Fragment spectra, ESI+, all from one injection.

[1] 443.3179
ion 69.0711: 100 <C5H9+>
ion 283.1700: 36 <C19H23O2+>
ion 83.0867: 29 <C6H11+>
ion 443.3169: 29 <precursor>
ion 95.0865: 20 <C7H11+>
ion 425.3055: 15 <C28H41O3+>
ion 255.1763: 15 <C18H23O+>
ion 81.0711: 14 <C6H9+>
ion 107.0864: 13 <C8H11+>
ion 121.1022: 11 <C9H13+>
ion 201.1286: 11 <C14H17O+>
ion 57.0711: 11 <C4H9+>
ion 197.1343: 10 <C15H17+>
ion 55.0555: 10 <C4H7+>
ion 123.1176: 9 <C9H15+>
ion 254.1673: 9
ion 211.1497: 9 <C16H19+>
ion 237.1648: 9 <C18H21+>
ion 93.0713: 9 <C7H9+>
ion 379.3028: 8 <C27H39O+>
ion 105.0707: 8 <C8H9+>
ion 145.1027: 8 <C11H13+>
ion 125.1332: 8 <C9H17+>
ion 209.1324: 8 <C16H17+>
ion 185.0984: 7
ion 407.2957: 7 <C28H39O2+>
ion 159.1175: 7 <C12H15+>
ion 109.1022: 7 <C8H13+>
ion 135.0814: 7 <C9H11O+>
ion 133.1021: 7 <C10H13+>
ion 59.0504: 7 <C3H7O+>
ion 231.1386: 6 <C15H19O2+>
ion 199.1483: 6 <C15H19+>
ion 169.1017: 6 <C13H13+>
ion 265.1594: 6
ion 71.0866: 5 <C5H11+>
Which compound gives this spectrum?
Composition C28H43O4+; not identified further. Confidence 1.00. Retention time: 4.7 min.

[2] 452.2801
ion 434.2697: 100 <C28H36NO3+>
ion 416.2551: 53
ion 452.2785: 36 <precursor>
ion 91.0552: 36 <C7H7+>
ion 120.0816: 32 <C8H10N+>
ion 266.1551: 26 <C18H20NO+>
ion 119.0864: 25 <C9H11+>
ion 89.0607: 24
ion 145.1017: 24 <C11H13+>
ion 337.2760: 23 <C24H35N+•>
ion 292.1705: 18 <C20H22NO+>
ion 95.0865: 16 <C7H11+>
ion 239.1497: 16
ion 107.0867: 16 <C8H11+>
ion 398.2506: 14 <C28H32NO+>
ion 173.0969: 14 <C12H13O+>
ion 174.0918: 14 <C11H12NO+>
ion 294.1818: 14 <C17H26O4+•>
ion 81.0710: 12 <C6H9+>
ion 121.0851: 12
ion 197.1913: 10 <C13H25O+>
ion 293.1757: 10 <C17H25O4+>
ion 121.0657: 10 <C8H9O+>
ion 67.0553: 10 <C5H7+>
ion 133.0864: 9
ion 252.1395: 9 <C17H18NO+>
ion 133.1021: 8 <C10H13+>
ion 254.1539: 8 <C17H20NO+>
ion 146.1057: 7
ion 155.0113: 7
ion 145.1229: 7 <C8H17O2+>
ion 69.0709: 7 <C5H9+>
ion 141.0704: 7 <C11H9+>
ion 317.1966: 6
ion 147.1180: 6 <C11H15+>
ion 59.9473: 6
Which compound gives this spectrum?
C28H38NO4+; most likely C28H37NO4 as [M+H]+. No structure assigned. Confidence 0.91. Retention time: 4.7 min.

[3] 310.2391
ion 81.0710: 100 <C6H9+>
ion 95.0865: 45 <C7H11+>
ion 221.1913: 19 <C15H25O+>
ion 67.0553: 13 <C5H7+>
ion 193.1959: 12 <C14H25+>
ion 109.1020: 12 <C8H13+>
ion 310.2402: 10 <precursor>
ion 81.0347: 8 <C5H5O+>
ion 69.0708: 6 <C5H9+>
ion 83.0868: 6 <C6H11+>
ion 123.1180: 5 <C9H15+>
ion 107.0865: 4
ion 99.1324: 3
ion 53.9088: 3
Which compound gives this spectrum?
Tentative composition C18H32NO3+. Confidence 0.86. Retention time: 4.8 min.

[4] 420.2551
ion 402.2445: 100 <C27H32NO2+>
ion 420.2536: 94 <precursor>
ion 120.0816: 77 <C8H10N+>
ion 109.0657: 74 <C7H9O+>
ion 145.1019: 61 <C11H13+>
ion 119.0863: 53 <C9H11+>
ion 292.1711: 48 <C20H22NO+>
ion 91.0553: 34 <C7H7+>
ion 173.0969: 33 <C12H13O+>
ion 174.0924: 27 <C11H12NO+>
ion 266.1546: 25 <C18H20NO+>
ion 121.0655: 23 <C8H9O+>
ion 358.2168: 18 <C25H28NO+>
ion 320.2016: 18 <C22H26NO+>
ion 384.2348: 16 <C27H30NO+>
ion 93.0708: 15 <C7H9+>
ion 133.1020: 15 <C10H13+>
ion 294.1869: 14 <C20H24NO+>
ion 149.0967: 14 <C10H13O+>
ion 105.0708: 14 <C8H9+>
ion 107.0865: 13 <C8H11+>
ion 117.0706: 13 <C9H9+>
ion 131.0867: 12 <C10H11+>
ion 185.1331: 10 <C14H17+>
ion 95.0862: 10 <C7H11+>
ion 322.2169: 10 <C22H28NO+>
ion 374.2492: 10 <C26H32NO+>
ion 237.1646: 10 <C18H21+>
ion 240.1391: 10 <C16H18NO+>
ion 147.1171: 10 <C11H15+>
ion 121.1020: 9 <C9H13+>
ion 173.1327: 9 <C13H17+>
ion 255.1738: 8 <C18H23O+>
ion 227.1807: 8 <C17H23+>
ion 143.0858: 8 <C11H11+>
ion 195.1178: 8 <C15H15+>
Which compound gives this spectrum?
Composition C27H34NO3+; not identified further. Confidence 0.98. Retention time: 4.8 min.

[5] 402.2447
ion 109.0657: 100 <C7H9O+>
ion 402.2443: 48 <precursor>
ion 145.1018: 18 <C11H13+>
ion 358.2183: 17 <C25H28NO+>
ion 292.1711: 16 <C20H22NO+>
ion 120.0816: 16 <C8H10N+>
ion 294.1866: 14 <C20H24NO+>
ion 211.1497: 12 <C16H19+>
ion 173.0965: 11 <C12H13O+>
ion 185.1328: 7 <C14H17+>
ion 384.2344: 7 <C27H30NO+>
ion 91.0552: 7 <C7H7+>
ion 121.0653: 5 <C8H9O+>
ion 237.1648: 5 <C18H21+>
ion 147.1176: 5 <C11H15+>
ion 255.1757: 4 <C18H23O+>
ion 133.1019: 4
ion 119.0862: 4
ion 266.1543: 3
ion 374.2493: 3
ion 79.0554: 3
ion 81.0709: 3
ion 181.1018: 3
ion 117.0707: 3
ion 131.0861: 3
ion 320.2028: 3
ion 240.1394: 3
ion 93.0708: 3
ion 149.0966: 2
ion 161.0973: 2
ion 105.0705: 2
ion 174.0919: 2
ion 143.0864: 2
ion 227.1805: 2
ion 95.0868: 2
ion 173.1327: 2
Identity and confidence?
Composition C27H32NO2+; not identified further. Confidence 0.94. Retention time: 4.8 min.

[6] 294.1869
ion 120.0816: 100 <C8H10N+>
ion 147.1175: 76 <C11H15+>
ion 121.0656: 66 <C8H9O+>
ion 294.1866: 48 <precursor>
ion 105.0708: 30 <C8H9+>
ion 119.0864: 27 <C9H11+>
ion 91.0553: 22 <C7H7+>
ion 93.0709: 19 <C7H9+>
ion 175.1125: 10 <C12H15O+>
ion 146.0605: 8 <C9H8NO+>
ion 240.1391: 7 <C16H18NO+>
ion 197.1332: 5 <C15H17+>
ion 141.0709: 4
ion 55.0554: 3
ion 252.9858: 3
ion 155.0868: 3
ion 91.9642: 3
ion 145.1025: 2
ion 285.7182: 2
ion 139.9604: 2
ion 149.1333: 2
ion 163.1498: 2
Best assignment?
Composition C20H24NO+; not identified further. Confidence 0.98. Retention time: 4.8 min.

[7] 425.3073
ion 69.0711: 100 <C5H9+>
ion 425.3071: 59 <precursor>
ion 83.0867: 30 <C6H11+>
ion 173.0966: 24 <C12H13O+>
ion 407.2964: 20 <C28H39O2+>
ion 125.1332: 14 <C9H17+>
ion 95.0864: 13 <C7H11+>
ion 81.0710: 12 <C6H9+>
ion 55.0554: 11 <C4H7+>
ion 265.1596: 11 <C19H21O+>
ion 107.0866: 9 <C8H11+>
ion 57.0710: 9 <C4H9+>
ion 109.1021: 8 <C8H13+>
ion 109.0660: 8 <C7H9O+>
ion 283.1716: 8 <C19H23O2+>
ion 185.0975: 8 <C13H13O+>
ion 171.0817: 8 <C12H11O+>
ion 145.1015: 7 <C11H13+>
ion 123.1179: 7 <C9H15+>
ion 133.1022: 7 <C10H13+>
ion 91.9694: 7
ion 157.1021: 6 <C12H13+>
ion 199.1127: 6 <C14H15O+>
ion 223.1486: 6 <C17H19+>
ion 389.2860: 6 <C28H37O+>
ion 159.0805: 6 <C11H11O+>
ion 264.1520: 6
ion 147.0802: 6 <C10H11O+>
ion 183.1179: 6 <C14H15+>
ion 211.1130: 5 <C15H15O+>
ion 221.1338: 5 <C17H17+>
ion 281.1563: 5 <C19H21O2+>
ion 111.0815: 5 <C7H11O+>
ion 93.0714: 5 <C7H9+>
ion 121.1028: 5 <C9H13+>
ion 237.1298: 5 <C17H17O+>
Which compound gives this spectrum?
Composition C28H41O3+; not identified further. Confidence 1.00. Retention time: 4.8 min.

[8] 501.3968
ion 501.3960: 100 <precursor>
ion 483.3859: 90 <C32H51O3+>
ion 109.1021: 47 <C8H13+>
ion 107.0863: 42 <C8H11+>
ion 121.1019: 42 <C9H13+>
ion 135.1178: 39 <C10H15+>
ion 423.3647: 38 <C30H47O+>
ion 95.0867: 28 <C7H11+>
ion 119.0867: 27 <C9H11+>
ion 133.1020: 27 <C10H13+>
ion 127.1126: 26 <C8H15O+>
ion 465.3763: 24 <C32H49O2+>
ion 149.1333: 23 <C11H17+>
ion 69.0711: 22 <C5H9+>
ion 173.1339: 22 <C13H17+>
ion 81.0711: 22 <C6H9+>
ion 93.0710: 19 <C7H9+>
ion 147.1175: 19 <C11H15+>
ion 187.1488: 19 <C14H19+>
ion 241.1962: 18 <C18H25+>
ion 161.1329: 17 <C12H17+>
ion 171.1175: 17 <C13H15+>
ion 159.1173: 16 <C12H15+>
ion 175.1489: 16 <C13H19+>
ion 227.1811: 16 <C17H23+>
ion 145.1020: 16 <C11H13+>
ion 123.1177: 15 <C9H15+>
ion 213.1642: 14 <C16H21+>
ion 215.1804: 13 <C16H23+>
ion 203.1805: 13 <C15H23+>
ion 239.1804: 13 <C18H23+>
ion 405.3503: 12 <C30H45+>
ion 105.0709: 11 <C8H9+>
ion 201.1642: 10 <C15H21+>
ion 255.2116: 10 <C19H27+>
ion 199.1495: 10 <C15H19+>
Identity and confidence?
Composition C32H53O4+; not identified further. Confidence 0.98. Retention time: 4.9 min.

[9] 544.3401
ion 104.1079: 100 <C5H14NO+>
ion 544.3392: 52 <precursor>
ion 485.2654: 43
ion 86.0975: 28 <C5H12N+>
ion 146.9828: 18 <C2H5NaO4P+>
ion 339.2914: 8 <C21H39O3+>
ion 83.0865: 7 <C6H11+>
ion 359.2332: 5
ion 315.1452: 4
ion 253.7898: 4
Best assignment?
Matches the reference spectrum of LPC 18:1: C26H52NO7P, ion [M+Na]+. (lysophosphatidylcholine). Retention time: 4.9 min.

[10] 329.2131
ion 187.1127: 100 <C13H15O+>
ion 329.2132: 35 <precursor>
ion 269.1918: 11 <C19H25O+>
ion 219.1393: 11 <C14H19O2+>
ion 171.0811: 9 <C12H11O+>
ion 213.1275: 8 <C15H17O+>
ion 227.1439: 8 <C16H19O+>
ion 135.0809: 8 <C9H11O+>
ion 311.2025: 8 <C21H27O2+>
ion 98.9853: 8
ion 147.0813: 7 <C10H11O+>
ion 66.0231: 5
ion 62.0308: 5
ion 261.7615: 5
ion 72.8901: 5
What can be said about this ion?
C21H29O3+; most likely C21H28O3 as [M+H]+. No structure assigned. Likely class: Prenol lipids. Confidence 0.94. Retention time: 5.0 min.
Ranked candidates for C21H28O3 [M+H]+: methyl 7-oxodehydroabietate, COC(=O)C1(C)CCCC2(C)c3ccc(C(C)C)cc3C(=O)CC12, p=0.49; COC(=O)C1(C)CCCC2(C)c3cc(O)c(C(C)C)cc3C=CC12, p=0.14; C=C(C)c1cc(O)cc2c1CCC1C(C)(C(=O)OC)CCCC21C, p=0.06; not listed, p=0.31

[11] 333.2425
ion 69.0707: 100 <C5H9+>
ion 315.2318: 34 <C21H31O2+>
ion 83.0863: 22 <C6H11+>
ion 125.1327: 15 <C9H17+>
ion 57.0707: 13 <C4H9+>
ion 333.2411: 7 <precursor>
ion 245.1543: 5 <C16H21O2+>
ion 163.1113: 4 <C11H15O+>
ion 191.1070: 4
ion 67.0550: 4
ion 286.8853: 3
ion 55.0551: 3
ion 122.1091: 3
ion 146.9310: 3
ion 161.0959: 3
ion 98.8974: 3
Which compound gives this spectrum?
Formula only (level 4): ion C21H33O3+; adduct uncertain. Retention time: 5.1 min.

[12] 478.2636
ion 109.0663: 100 <C7H9O+>
ion 294.1881: 29 <C20H24NO+>
ion 120.0822: 13 <C8H10N+>
ion 402.2462: 12 <C27H32NO2+>
ion 147.1183: 11 <C11H15+>
ion 119.0870: 7 <C9H11+>
ion 121.0662: 6 <C8H9O+>
ion 81.0714: 4
ion 145.1029: 3
ion 91.0558: 3
ion 79.0558: 3
ion 93.0712: 3
ion 358.2202: 2
ion 252.1410: 2
ion 105.0715: 2
ion 121.1024: 2
ion 292.1729: 2
Which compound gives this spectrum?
Composition C29H36NO5+; not identified further. Confidence 0.97. Retention time: 5.3 min.
Ranked candidates for C29H35NO5 [M+H]+: Cytochalasin A, C=C1C(C)C2C(Cc3ccccc3)NC(=O)C23OC(=O)C=CC(=O)CCCC(C)CC=CC3C1O, p=0.09; COC(=O)OC12C(=O)NC(Cc3ccccc3)C1C(C)C(C)=CC2C=CCC(C)c1ccc(C)o1 (in silico), p=0.03; not listed, p=0.88

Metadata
Source: Solanum tuberosum
Instrument: Orbitrap
Material: tuber skin (periderm)
Extract: methanol with 1% acetic acid
